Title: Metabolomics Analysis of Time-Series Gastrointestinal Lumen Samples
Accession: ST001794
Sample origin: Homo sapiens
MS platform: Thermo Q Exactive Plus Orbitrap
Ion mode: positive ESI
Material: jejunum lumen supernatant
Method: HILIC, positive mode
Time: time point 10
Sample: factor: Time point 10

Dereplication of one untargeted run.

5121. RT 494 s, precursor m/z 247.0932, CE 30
up to 5% at m/z 187.1085, 111.0558 [C5H7N2O+], 124.0871, 133.0612 [C4H9N2O3+], 87.0555 [C3H7N2O+], 85.0287 [C4H5O2+], 183.1129, 70.0288 [C3H4NO+], 156.1021 [C8H14NO2+ loss of CHNO4], 229.1185, 184.0973, 229.1392.
5 to 20% at m/z 157.0612 [C6H9N2O3+ loss of C3H6O3], 201.1238, 86.0966 [C5H12N+], 132.1022 [C6H14NO2+], 88.0395 [C3H6NO2+], 115.0394 [C5H7O3+], 166.0869, 212.0925, 141.1026 [C7H13N2O+], 97.0286 [C5H5O2+].
over 20% at m/z 247.0932 [C9H15N2O6+ (precursor)], 90.0552 [C3H8NO2+].
Result: Ion formula C9H15N2O6+; adduct and structure open. (p = 0.97).
Ranked candidates: 5,6-Dihydrouridine, O=C1CCN(C2OC(CO)C(O)C2O)C(=O)N1 as [M+H]+, p=23%; NC(=O)CC(NC1OC(CO)C(O)C1O)C(=O)O as [M+H-H2O]+, p=5%; NC(CC(=O)NC1OC(CO)C(O)C1O)C(=O)O as [M+H-H2O]+ (in silico), p=5%; other, p=67%

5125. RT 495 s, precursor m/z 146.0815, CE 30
5 to 20% at m/z 110.0603 [C6H8NO+ loss of 2 H2O], 87.9998, 58.9382, 127.8748.
over 20% at m/z 81.0336 [C5H5O+ loss of CH7NO2], 111.0442 [C6H7O2+ loss of H2O + NH3], 83.0491 [C5H7O+ loss of CH5NO2], 146.0805 [C6H12NO3+ (precursor)], 129.0553 [C6H9O3+ loss of NH3], 128.0706 [C6H10NO2+ loss of H2O].
Result: Ion C6H12NO3+, likely [M+H]+ of C6H11NO3; structure open. (p = 0.71)

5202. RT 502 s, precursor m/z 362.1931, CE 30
5 to 20% at m/z 326.1721 [C15H24N3O5+ loss of 2 H2O], 74.0602 [C3H8NO+], 225.1233 [C11H17N2O3+], 84.0448 [C4H6NO+], 170.1180 [C9H16NO2+].
over 20% at m/z 215.1398 [C10H19N2O3+], 120.0659 [C4H10NO3+], 86.0967 [C5H12N+], 197.1291 [C10H17N2O2+], 102.0553 [C4H8NO2+], 243.1350 [C11H19N2O4+], 129.0663 [C5H9N2O2+].
Result: Ion C15H28N3O7+, likely [M+H]+ of C15H27N3O7; structure open. Likely class: Polypeptides. (p = 0.95).
Ranked candidates for C15H27N3O7 [M+H]+: Ile-Glu-Thr, CCC(C)C(N)C(=O)NC(CCC(=O)O)C(=O)NC(C(=O)O)C(C)O, p=25%; Leu-Glu-Thr, CC(C)CC(N)C(=O)NC(CCC(=O)O)C(=O)NC(C(=O)O)C(C)O, p=5%; other, p=70%

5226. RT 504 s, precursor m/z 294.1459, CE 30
up to 5% at m/z 248.1407 [C13H18N3O2+ loss of CH2O2], 250.1554 [C13H20N3O2+ loss of CO2], 130.0864 [C6H12NO2+].
5 to 20% at m/z 277.1191 [C14H17N2O4+ loss of NH3], 148.0764 [C9H10NO+].
over 20% at m/z 294.1458 [C14H20N3O4+ (precursor)], 166.0868 [C9H12NO2+], 249.1241 [C13H17N2O3+ loss of CH3NO].
Result: Ion formula C14H20N3O4+; adduct and structure open. Likely class: Carboxylic acids and derivatives. (p = 0.99)

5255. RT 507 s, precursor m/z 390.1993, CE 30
up to 5% at m/z 129.1027 [C6H13N2O+], 74.0602 [C3H8NO+], 133.0613 [C4H9N2O3+], 372.1886 [C15H26N5O6+ loss of H2O].
5 to 20% at m/z 232.1294 [C9H18N3O4+], 390.1993 [C15H28N5O7+ (precursor)], 157.0978 [C7H13N2O2+], 213.1240 [C10H17N2O3+], 315.1678 [C13H23N4O5+ loss of C2H5NO2].
over 20% at m/z 72.0810 [C4H10N+], 159.0770 [C6H11N2O3+], 258.1455 [C11H20N3O4+].
Result: Ion C15H28N5O7+, likely [M+H]+ of C15H27N5O7; structure open. Likely class: Polypeptides. (p = 1.00)
